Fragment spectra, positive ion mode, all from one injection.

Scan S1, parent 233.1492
{"x": [74.0603, 86.0965, 132.1019, 187.1439, 72.0810, 233.1493, 56.0499, 87.0998, 73.0844, 172.1331, 215.1390, 102.0549, 101.0710, 187.0279, 84.0444, 186.1124, 58.0656, 116.0706, 144.1019, 205.0383, 186.1488], "rel": [999, 402, 314, 222, 148, 129, 116, 99, 65, 57, 53, 47, 44, 38, 37, 37, 37, 35, 32, 30, 30], "label": ["C3H8NO+ loss of C7H13NO3", "C5H12N+ loss of C5H9NO4", "C6H14NO2+ loss of C4H7NO2", "C9H19N2O2+ loss of CH2O2", "C4H10N+ loss of C6H11NO4", "C10H21N2O4+ (precursor)", "C3H6N+ loss of C7H15NO4", "", "", "C9H18NO2+ loss of CH3NO2", "C10H19N2O3+ loss of H2O", "C4H8NO2+ loss of C6H13NO2", "C4H9N2O+ loss of C6H12O3", "", "", "", "", "", "", "", ""]}
Call: Ion formula C10H21N2O4+; adduct and structure open. Class: Carboxylic acids and derivatives. Confidence 1.00. Retention 35 s.

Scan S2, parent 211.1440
{"x": [211.1442, 111.0916, 147.0917, 114.0913, 125.9704, 193.0970, 97.0760, 121.0647, 56.9652, 89.0598, 86.0965, 55.0547, 101.0597, 187.9711, 72.0811, 112.0505, 70.0654, 84.9598, 139.0516, 189.0069, 83.0492, 122.0682], "rel": [999, 316, 272, 132, 127, 84, 65, 65, 58, 55, 48, 48, 40, 38, 37, 35, 35, 35, 35, 34, 32, 32], "label": ["C11H19N2O2+ (precursor)", "C6H11N2+ loss of C5H8O2", "C9H11N2+ loss of C2H8O2", "C6H12NO+ loss of C5H7NO", "", "", "C5H9N2+ loss of C6H10O2", "C8H9O+ loss of C3H10N2O", "", "", "C5H12N+ loss of C6H7NO2", "C4H7+ loss of C7H12N2O2", "C5H9O2+ loss of C6H10N2", "", "C4H10N+ loss of C7H9NO2", "", "C4H8N+ loss of C7H11NO2", "", "", "", "C5H7O+ loss of C6H12N2O", ""]}
Call: Ion formula C11H19N2O2+; adduct and structure open. Confidence 0.92. Retention 35 s.

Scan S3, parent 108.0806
{"x": [108.0807, 91.0542, 93.0573, 56.9652, 59.0496, 84.0151, 65.0389, 96.0331, 105.0385, 75.0099, 76.0177, 92.0575], "rel": [999, 228, 185, 91, 15, 15, 10, 9, 9, 9, 9, 8], "label": ["C7H10N+ (precursor)", "C7H7+ loss of NH3", "C6H7N+•", "", "", "", "C5H5+ loss of C2H5N", "", "", "", "", ""]}
Call: C7H10N+; most likely C7H9N as [M+H]+. No structure assigned. Class: Benzene and substituted derivatives. Confidence 0.99. Retention 36 s.
Possible structures for C7H9N [M+H]+ (probability): 4-Methylaniline, Cc1ccc(N)cc1: 19% | o-Toluidine, Cc1ccccc1N: 15% | not listed: 66%

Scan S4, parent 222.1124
{"x": [176.1070, 176.0709, 130.0651, 120.0808, 158.0965, 132.0444, 158.0601, 121.0648, 148.0757, 222.1127, 166.0864, 119.0731, 204.0656, 176.9808, 84.9598, 199.9969, 56.9652, 177.1126, 72.0811, 164.1073, 89.0597], "rel": [999, 487, 381, 209, 193, 184, 179, 171, 171, 75, 61, 61, 60, 59, 56, 55, 44, 41, 38, 33, 30], "label": ["C11H14NO+ loss of CH2O2", "C10H10NO2+ loss of C2H6O", "C9H8N+ loss of C3H8O3", "C8H10N+ loss of C4H6O3", "C11H12N+ loss of CH2O2 + H2O", "C8H6NO+ loss of C4H10O2", "C10H8NO+ loss of C2H8O2", "C8H9O+ loss of C4H7NO2", "C9H10NO+ loss of C3H6O2", "C12H16NO3+ (precursor)", "C9H12NO2+ loss of C3H4O", "", "", "", "", "", "", "", "", "", ""]}
Call: C12H16NO3+; most likely C12H15NO3 as [M+H]+. No structure assigned. Class: Carboxylic acids and derivatives. Confidence 0.97. Retention 38 s.
Possible structures for C12H15NO3 [M+H]+ (probability): 2-(2-oxopropylamino)-3-phenylpropanoic acid, CC(=O)CNC(Cc1ccccc1)C(=O)O: 24% | 3-phenyl-2-(propanoylamino)propanoic acid, CCC(=O)NC(Cc1ccccc1)C(=O)O: 3% | not listed: 73%

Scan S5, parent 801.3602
{"x": [204.0867, 126.0549, 138.0549, 186.0760, 168.0655, 233.1496, 144.0657, 84.0444, 366.1389, 74.0604, 187.1436, 407.1673, 98.0600, 132.1018, 264.1082], "rel": [999, 606, 594, 340, 320, 259, 137, 102, 87, 41, 37, 35, 32, 31, 31], "label": ["C8H14NO5+", "C6H8NO2+", "C7H8NO2+", "C8H12NO4+", "C8H10NO3+", "C10H21N2O4+", "C6H10NO3+", "C4H6NO+", "C14H24NO10+", "C3H8NO+", "", "", "", "", ""]}
Call: Ion formula C32H57N4O19+; adduct and structure open. Class: Organooxygen compounds. Confidence 0.95. Retention 38 s.

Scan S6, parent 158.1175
{"x": [158.1176, 98.0964, 86.0601, 87.0679, 140.1069, 70.0654, 71.0494, 72.0810, 88.0757, 122.0963, 96.0807, 112.1119, 125.0024, 86.0965, 112.0756, 56.9652, 99.0997, 97.0647, 84.0808, 84.9598, 99.0804], "rel": [999, 976, 529, 450, 430, 271, 221, 140, 128, 76, 69, 60, 57, 56, 56, 41, 39, 34, 34, 32, 30], "label": ["C8H16NO2+ (precursor)", "C6H12N+ loss of C2H4O2", "C4H8NO+ loss of C4H8O", "", "C8H14NO+ loss of H2O", "C4H8N+ loss of C4H8O2", "C4H7O+ loss of C4H9NO", "C4H10N+ loss of C4H6O2", "C4H10NO+ loss of C4H6O", "C8H12N+ loss of 2 H2O", "C6H10N+ loss of C2H6O2", "C7H14N+ loss of CH2O2", "", "C5H12N+ loss of C3H4O2", "C6H10NO+ loss of C2H6O", "", "", "", "", "", ""]}
Call: C8H16NO2+; most likely C8H15NO2 as [M+H]+. No structure assigned. Confidence 0.76. Retention 38 s.

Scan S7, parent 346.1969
{"x": [72.0810, 86.0965, 118.0862, 183.1128, 201.1234, 185.1647, 102.0913, 300.8683, 89.0598, 70.0654, 213.1600, 133.0861, 129.1022, 84.0810, 182.1289, 216.0977, 256.8787, 136.0758, 211.1075, 74.0602, 84.0446, 187.0272], "rel": [999, 618, 512, 500, 336, 322, 255, 236, 195, 136, 127, 125, 115, 111, 110, 97, 96, 91, 90, 87, 82, 75], "label": ["C4H10N+", "C5H12N+", "C5H12NO2+", "C9H15N2O2+ loss of C6H13NO4", "C9H17N2O3+ loss of C6H11NO3", "C10H21N2O+ loss of C5H7NO5", "C5H12NO+", "", "C4H9O2+", "C4H8N+", "C11H21N2O2+ loss of C4H7NO4", "", "C6H13N2O+", "C5H10N+", "C9H16N3O+ loss of C6H12O5", "C8H14N3O4+ loss of C7H14O2", "", "C8H10NO+", "C10H15N2O3+ loss of C5H13NO3", "C3H8NO+", "C4H6NO+", ""]}
Call: C15H28N3O6+; most likely C15H27N3O6 as [M+H]+. No structure assigned. Class: Polypeptides. Confidence 0.97. Retention 39 s.
Possible structures for C15H27N3O6 [M+H]+ (probability): Glu-Val-Val, CC(C)C(NC(=O)C(NC(=O)C(N)CCC(=O)O)C(C)C)C(=O)O: 48% | Leu-Asp-Val, CC(C)CC(N)C(=O)NC(CC(=O)O)C(=O)NC(C(=O)O)C(C)C: 5% | Asp-Leu-Val, CC(C)CC(NC(=O)C(N)CC(=O)O)C(=O)NC(C(=O)O)C(C)C: 5% | not listed: 42%

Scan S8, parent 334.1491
{"x": [116.0706, 188.1278, 84.0808, 86.0964, 130.0862, 170.1176, 334.1497, 72.0810, 187.1444, 74.0239, 124.1120, 316.1382, 85.0285, 233.0692, 192.1020, 227.2011, 244.0809, 97.1014, 70.0655, 175.0714, 123.0440, 188.1111], "rel": [999, 610, 476, 453, 345, 328, 286, 175, 159, 143, 132, 124, 121, 121, 117, 116, 113, 109, 105, 94, 93, 92], "label": ["C5H10NO2+", "C9H18NO3+ loss of C5H6O5", "C5H10N+", "C5H12N+", "C6H12NO2+", "C9H16NO2+ loss of C5H8O6", "C14H24NO8+ (precursor)", "C4H10N+", "", "C2H4NO2+", "C8H14N+", "C14H22NO7+ loss of H2O", "C4H5O2+", "C12H11NO4+•", "C11H14NO2+ loss of C3H10O6", "", "C10H14NO6+ loss of C4H10O2", "C7H13+", "C4H8N+", "", "C7H7O2+", ""]}
Call: Ion formula C14H24NO8+; adduct and structure open. Confidence 0.93. Retention 46 s.

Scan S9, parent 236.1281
{"x": [190.1226, 119.0730, 136.0618, 213.9227, 172.1121, 120.0809, 236.1300, 70.0654, 166.0862, 103.0390, 86.0964, 69.0702, 56.9652, 148.1122, 139.0512, 191.1265, 137.0458, 84.0808, 149.0121, 87.0678, 87.0441, 84.9596], "rel": [999, 200, 163, 133, 109, 104, 94, 85, 67, 63, 60, 59, 57, 54, 53, 50, 47, 43, 41, 41, 40, 39], "label": ["C12H16NO+ loss of CH2O2", "C8H9N+•", "", "", "C12H14N+ loss of CH2O2 + H2O", "C8H10N+ loss of C5H8O3", "C13H18NO3+ (precursor)", "C4H8N+ loss of C9H10O3", "C9H12NO2+ loss of C4H6O", "C4H7O3+ loss of C9H11N", "C5H12N+ loss of C8H6O3", "C5H9+ loss of C8H9NO3", "", "C10H14N+ loss of C3H4O3", "", "", "", "C5H10N+ loss of C8H8O3", "", "", "C4H7O2+ loss of C9H11NO", ""]}
Call: C13H18NO3+; most likely C13H17NO3 as [M+H]+. No structure assigned. Class: Carboxylic acids and derivatives. Confidence 0.96. Retention 47 s.
Possible structures for C13H17NO3 [M+H]+ (probability): CC(=O)C(C)NC(Cc1ccccc1)C(=O)O (in silico): 11% | not listed: 89%

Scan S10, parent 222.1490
{"x": [121.0647, 222.1488, 129.0202, 120.0808, 193.0173, 102.0913, 211.0277, 138.0255, 176.0706, 166.0862, 115.0228, 130.0650, 84.9598, 56.9652, 122.0680, 176.9802, 93.0698, 164.1071], "rel": [999, 145, 121, 84, 82, 62, 60, 57, 53, 47, 45, 43, 40, 38, 38, 33, 33, 31], "label": ["C8H9O+ loss of C5H11NO", "C13H20NO2+ (precursor)", "", "C8H10N+ loss of C5H10O2", "", "C5H12NO+ loss of C8H8O", "", "", "", "C9H12NO2+ loss of C4H8", "", "", "", "", "", "", "", ""]}
Call: Ion formula C13H20NO2+; adduct and structure open. Confidence 0.99. Retention 53 s.

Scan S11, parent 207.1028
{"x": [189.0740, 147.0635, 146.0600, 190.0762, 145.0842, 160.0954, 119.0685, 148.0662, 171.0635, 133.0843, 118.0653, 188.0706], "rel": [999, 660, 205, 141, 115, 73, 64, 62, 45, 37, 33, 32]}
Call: Not annotated. Retention 57 s.

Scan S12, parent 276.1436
{"x": [116.0706, 188.1281, 84.0808, 276.1439, 130.0862, 170.1175, 74.0239, 124.1121, 204.0867, 158.0812, 111.0439, 217.1047, 97.1011, 114.0549, 258.1333, 142.1226, 113.0597, 85.0648, 102.0913, 67.0545, 112.0757, 189.1315], "rel": [999, 697, 528, 380, 352, 324, 167, 150, 107, 102, 87, 84, 83, 67, 64, 51, 48, 43, 37, 34, 34, 31], "label": ["C5H10NO2+ loss of C7H12O4", "C9H18NO3+ loss of C3H4O3", "C5H10N+ loss of C7H12O6", "C12H22NO6+ (precursor)", "C6H12NO2+ loss of C6H10O4", "C9H16NO2+ loss of C3H6O4", "C2H4NO2+", "C8H14N+ loss of C4H8O6", "C8H14NO5+ loss of C4H8O", "C7H12NO3+ loss of C5H10O3", "C6H7O2+ loss of C6H15NO4", "", "C7H13+ loss of C5H9NO6", "C5H8NO2+ loss of C7H14O4", "C12H20NO5+ loss of H2O", "C8H16NO+ loss of C4H6O5", "C6H9O2+ loss of C6H13NO4", "C5H9O+ loss of C7H13NO5", "", "", "", ""]}
Call: Ion formula C12H22NO6+; adduct and structure open. Class: Carboxylic acids and derivatives. Confidence 0.94. Retention 58 s.

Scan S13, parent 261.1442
{"x": [86.0965, 132.1019, 84.0445, 198.1124, 130.0499, 244.1178, 187.0278, 205.0384, 233.0331, 251.0437], "rel": [999, 652, 330, 163, 143, 125, 87, 44, 40, 31], "label": ["C5H12N+ loss of C6H9NO5", "C6H14NO2+ loss of C5H7NO3", "C4H6NO+ loss of C7H15NO4", "C10H16NO3+ loss of CH5NO2", "C5H8NO3+ loss of C6H13NO2", "C11H18NO5+ loss of NH3", "", "", "", ""]}
Call: Neutral formula C11H20N2O5 ([M+H]+); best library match gamma-Glutamylleucine, SMILES CC(C)CC(NC(=O)CCC(N)C(=O)O)C(=O)O. No standard was run, so an isomer is possible. Class: Organic acids and derivatives > Carboxylic acids and derivatives. Retention 59 s.

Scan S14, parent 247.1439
{"x": [188.0706, 60.0812, 146.0600, 247.1435, 144.0807, 189.0738, 118.0651], "rel": [999, 465, 449, 76, 70, 61, 33], "label": ["C11H10NO2+ loss of C3H9N", "C3H10N+ protonated trimethylamine", "C9H8NO+ loss of C5H11NO", "C14H19N2O2+ (precursor)", "C10H10N+ loss of C4H9NO2", "", "C8H8N+ (piece *c1c[nH]c2ccccc12)"]}
Call: C14H18N2O2, seen as [M+H]+. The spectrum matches Hypaphorine, C[N+](C)(C)C(Cc1c[nH]c2ccccc12)C(=O)[O-] (MSI level 2). Compound class: Organic acids and derivatives / Carboxylic acids and derivatives. Retention 61 s.

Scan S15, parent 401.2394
{"x": [187.1077, 70.0654, 187.1438, 86.0965, 217.1187, 331.0745, 229.1547, 249.0596, 215.1385, 173.0925, 72.0809, 89.0598], "rel": [999, 742, 247, 177, 174, 104, 77, 66, 54, 54, 44, 32], "label": ["C8H15N2O3+", "C4H8N+", "C9H19N2O2+", "C5H12N+", "C9H17N2O4+ loss of C9H16N2O2", "", "C11H21N2O3+ loss of C7H12N2O3", "", "C10H19N2O3+ loss of C8H14N2O3", "C7H13N2O3+", "C4H10N+", ""]}
Call: C18H33N4O6+; most likely C18H32N4O6 as [M+H]+. No structure assigned. Class: Polypeptides. Confidence 0.96. Retention 63 s.
Possible structures for C18H32N4O6 [M+H]+ (probability): CCC(C)C(NC(=O)C(N)C(C)O)C(=O)N1CCCC1C(=O)NC(C)C(=O)O (in silico): 8% | CC(C)CC(NC(=O)C(N)C(C)O)C(=O)N1CCCC1C(=O)NC(C)C(=O)O (in silico): 6% | not listed: 86%

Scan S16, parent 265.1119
{"x": [122.0713, 144.0477, 120.0808, 86.0965, 56.0499, 70.0655, 83.0492, 191.0218, 111.9684, 130.0501, 84.0810, 218.0840, 56.9652, 90.0374, 81.0447, 219.0180], "rel": [999, 229, 202, 88, 72, 63, 54, 51, 45, 44, 37, 37, 37, 36, 35, 32], "label": ["C6H8N3+ loss of C6H9NOS", "C6H10NOS+ loss of C6H7N3", "C8H10N+ loss of C4H7N3OS", "C5H12N+ loss of C7H5N3OS", "C3H6N+", "C4H8N+ loss of C8H9N3OS", "C5H7O+ loss of C7H10N4S", "", "", "", "", "", "", "", "", ""]}
Call: Ion formula C12H17N4OS+; adduct and structure open. Class: Diazines. Confidence 1.00. Retention 64 s.

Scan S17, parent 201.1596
{"x": [145.1335, 86.0965, 128.1069, 201.1593, 142.1227, 159.1492, 84.9598, 184.1331, 72.0810, 56.9652, 156.1384, 84.0808, 72.0446, 69.0702, 70.0654, 57.0339, 177.9799, 138.0911, 125.0597, 86.0601, 175.1188, 176.9809], "rel": [999, 809, 779, 290, 282, 280, 129, 128, 104, 103, 71, 62, 61, 49, 47, 45, 44, 43, 40, 40, 39, 36], "label": ["C7H17N2O+ loss of C3H4O", "C5H12N+ loss of C5H9NO2", "C7H14NO+ loss of C3H7NO", "C10H21N2O2+ (precursor)", "C8H16NO+ loss of C2H5NO", "C8H19N2O+ loss of C2H2O", "", "C10H18NO2+ loss of NH3", "C4H10N+ loss of C6H11NO2", "", "C9H18NO+ loss of CH3NO", "C5H10N+ loss of C5H11NO2", "C3H6NO+ loss of C7H15NO", "C5H9+ loss of C5H12N2O2", "C4H8N+ loss of C6H13NO2", "C3H5O+ loss of C7H16N2O", "", "C8H12NO+ loss of C2H9NO", "", "", "", ""]}
Call: Ion formula C10H21N2O2+; adduct and structure open. Class: Carboxylic acids and derivatives. Confidence 1.00. Retention 67 s.

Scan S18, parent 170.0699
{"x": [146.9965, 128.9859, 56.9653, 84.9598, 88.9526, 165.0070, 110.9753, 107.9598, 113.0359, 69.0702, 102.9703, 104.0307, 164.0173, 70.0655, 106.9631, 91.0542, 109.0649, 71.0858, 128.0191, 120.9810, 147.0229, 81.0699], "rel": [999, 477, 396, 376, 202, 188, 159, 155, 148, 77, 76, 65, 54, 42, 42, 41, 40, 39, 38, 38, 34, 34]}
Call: Unknown. Retention 84 s.

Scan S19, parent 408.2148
{"x": [278.1529, 149.0744, 84.0809, 162.0583, 390.2059, 261.1263, 115.0866, 116.0527, 86.0600, 229.0352, 279.1571, 59.0496, 98.0601, 131.0635, 130.0862, 408.2097, 340.0963, 126.0549], "rel": [999, 523, 488, 360, 234, 192, 178, 101, 97, 52, 50, 43, 42, 42, 36, 35, 33, 31], "label": ["C11H24N3O3S+ loss of C6H10O3", "C5H13N2OS+", "C5H10N+", "C6H12NO2S+", "C17H32N3O5S+ loss of H2O", "C11H21N2O3S+ loss of C6H13NO3", "C5H11N2O+", "C5H10NS+", "C4H8NO+", "", "", "C3H7O+", "C5H8NO+", "C5H11N2S+", "", "", "", ""]}
Call: C17H34N3O6S+; most likely C17H33N3O6S as [M+H]+. No structure assigned. Confidence 0.95. Retention 85 s.

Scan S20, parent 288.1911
{"x": [143.1179, 129.1022, 86.0965, 72.0811, 171.1128, 90.9766, 75.0556, 142.1228, 157.0974, 231.0842, 235.0325, 132.1019, 118.0864, 100.0756, 128.1069, 121.0649, 217.1337, 70.0654, 84.9598, 175.1195, 171.1487, 226.0282], "rel": [999, 455, 446, 305, 194, 153, 138, 123, 111, 104, 92, 87, 84, 82, 81, 74, 66, 65, 61, 60, 60, 50], "label": ["C7H15N2O+ loss of C6H11NO3", "C6H13N2O+ loss of C7H13NO3", "C5H12N+", "C4H10N+", "C8H15N2O2+ loss of C5H11NO2", "", "C2H7N2O+", "C8H16NO+ loss of C5H10N2O3", "C7H13N2O2+ loss of C6H13NO2", "", "", "C6H14NO2+ loss of C7H12N2O2", "C5H12NO2+ loss of C8H14N2O2", "C5H10NO+ loss of C8H16N2O3", "C7H14NO+ loss of C6H12N2O3", "C8H9O+ loss of C5H17N3O3", "C13H17N2O+ loss of H9NO3", "C4H8N+", "", "", "C9H19N2O+ loss of C4H7NO3", ""]}
Call: C13H26N3O4+; most likely C13H25N3O4 as [M+H]+. No structure assigned. Confidence 0.94. Retention 105 s.
Possible structures for C13H25N3O4 [M+H]+ (probability): Gly-Ile-Val, CCC(C)C(NC(=O)CN)C(=O)NC(C(=O)O)C(C)C: 7% | Gly-Val-Ile, CCC(C)C(NC(=O)C(NC(=O)CN)C(C)C)C(=O)O: 6% | not listed: 87%

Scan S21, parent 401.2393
{"x": [70.0654, 86.0965, 217.1182, 229.1546, 132.1019, 187.1076, 215.1390, 89.0600, 103.0391, 203.1393, 116.0708, 133.0859, 72.0812, 187.1440, 202.1078, 87.0442, 157.1331, 84.0809, 95.0855, 156.1387], "rel": [999, 583, 419, 407, 326, 230, 205, 180, 133, 118, 105, 83, 55, 46, 39, 38, 36, 32, 31, 30], "label": ["C4H8N+", "C5H12N+", "C9H17N2O4+ loss of C9H16N2O2", "C11H21N2O3+ loss of C7H12N2O3", "C6H14NO2+", "C8H15N2O3+", "C10H19N2O3+ loss of C8H14N2O3", "C4H9O2+", "C4H7O3+", "C9H19N2O3+ loss of C9H14N2O3", "C5H10NO2+", "", "C4H10N+", "C9H19N2O2+", "", "", "", "", "", ""]}
Call: C18H33N4O6+; most likely C18H32N4O6 as [M+H]+. No structure assigned. Confidence 0.96. Retention 106 s.

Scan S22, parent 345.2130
{"x": [86.0966, 186.1238, 89.0598, 72.0811, 187.1080, 144.1021, 133.0860, 201.1235, 200.1395, 87.0441, 141.1023, 214.1187, 116.0706, 127.0868, 123.1169, 169.0973, 199.1804, 70.0655, 132.1017, 345.2130, 327.2013, 183.1133], "rel": [999, 717, 704, 700, 644, 606, 475, 434, 358, 304, 223, 198, 181, 180, 175, 169, 150, 133, 116, 106, 97, 96], "label": ["C5H12N+", "C8H16N3O2+ loss of C7H13NO3", "C4H9O2+", "C4H10N+", "C8H15N2O3+ loss of C7H14N2O2", "C7H14NO2+", "", "C9H17N2O3+ loss of C6H12N2O2", "C9H18N3O2+ loss of C6H11NO3", "C4H7O2+", "C7H13N2O+", "C9H16N3O3+ loss of C6H13NO2", "C5H10NO2+", "C6H11N2O+", "C9H15+", "C8H13N2O2+ loss of C7H16N2O3", "C11H23N2O+ loss of C4H6N2O4", "C4H8N+", "C6H14NO2+", "C15H29N4O5+ (precursor)", "C15H27N4O4+ loss of H2O", "C9H15N2O2+ loss of C6H14N2O3"]}
Call: C15H29N4O5+; most likely C15H28N4O5 as [M+H]+. No structure assigned. Confidence 0.91. Retention 108 s.

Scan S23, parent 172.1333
{"x": [172.1333, 112.1122, 154.1228, 88.0758, 84.9598, 98.0965, 86.0602, 85.0649, 84.0810, 87.0680, 100.0757, 86.0966, 101.0837, 150.0146, 56.9653, 70.0655, 88.9527, 148.9773, 112.0758, 71.0495, 126.0915, 122.0192], "rel": [999, 402, 387, 333, 296, 254, 220, 166, 164, 163, 145, 137, 134, 132, 130, 117, 102, 96, 92, 90, 89, 73], "label": ["C9H18NO2+ (precursor)", "C7H14N+ loss of C2H4O2", "C9H16NO+ loss of H2O", "C4H10NO+ loss of C5H8O", "", "C6H12N+ loss of C3H6O2", "C4H8NO+ loss of C5H10O", "C5H9O+ loss of C4H9NO", "C5H10N+ loss of C4H8O2", "", "C5H10NO+ loss of C4H8O", "C5H12N+ loss of C4H6O2", "", "", "", "C4H8N+ loss of C5H10O2", "", "", "C6H10NO+ loss of C3H8O", "C4H7O+ loss of C5H11NO", "C7H12NO+ loss of C2H6O", ""]}
Call: Ion formula C9H18NO2+; adduct and structure open. Confidence 0.97. Retention 113 s.

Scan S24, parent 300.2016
{"x": [89.0598, 156.1385, 133.0860, 283.1749, 177.1123, 248.9405, 157.1430, 70.0655, 86.0966, 116.0707, 204.9336, 230.9301, 72.0811, 100.0757, 222.9439, 84.9599, 195.1237, 300.2000, 232.9281], "rel": [999, 974, 607, 357, 187, 142, 128, 99, 92, 90, 90, 63, 43, 42, 35, 32, 32, 30, 30], "label": ["C4H9O2+", "C9H18NO+ loss of C3H12O6", "", "C12H27O7+ loss of NH3", "", "", "", "", "", "", "", "", "", "", "", "", "", "C12H30NO7+ (precursor)", ""]}
Call: Ion formula C12H30NO7+; adduct and structure open. Class: Organooxygen compounds. Confidence 1.00. Retention 115 s.

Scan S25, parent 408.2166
{"x": [278.1530, 149.0745, 84.0809, 162.0584, 261.1267, 390.2060, 115.0867, 86.0602, 116.0529, 279.1560, 98.0601, 131.0635, 130.0864], "rel": [999, 497, 453, 392, 256, 233, 175, 129, 92, 56, 52, 31, 31], "label": ["C11H24N3O3S+ loss of C6H10O3", "C5H13N2OS+", "C5H10N+", "C6H12NO2S+", "C11H21N2O3S+ loss of C6H13NO3", "C17H32N3O5S+ loss of H2O", "C5H11N2O+", "C4H8NO+", "C5H10NS+", "", "C5H8NO+", "", ""]}
Call: C17H34N3O6S+; most likely C17H33N3O6S as [M+H]+. No structure assigned. Confidence 0.95. Retention 116 s.

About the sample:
Source: Homo sapiens
Acquired on: Q Exactive
Study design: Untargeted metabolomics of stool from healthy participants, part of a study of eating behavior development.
Clinical group: healthy
Material: stool
Method: C18 RP-UHPLC, Q Exactive, positive mode
Extract: ethanol-water (9:1)
Data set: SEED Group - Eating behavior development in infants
Tags: Metabolomics
Accession: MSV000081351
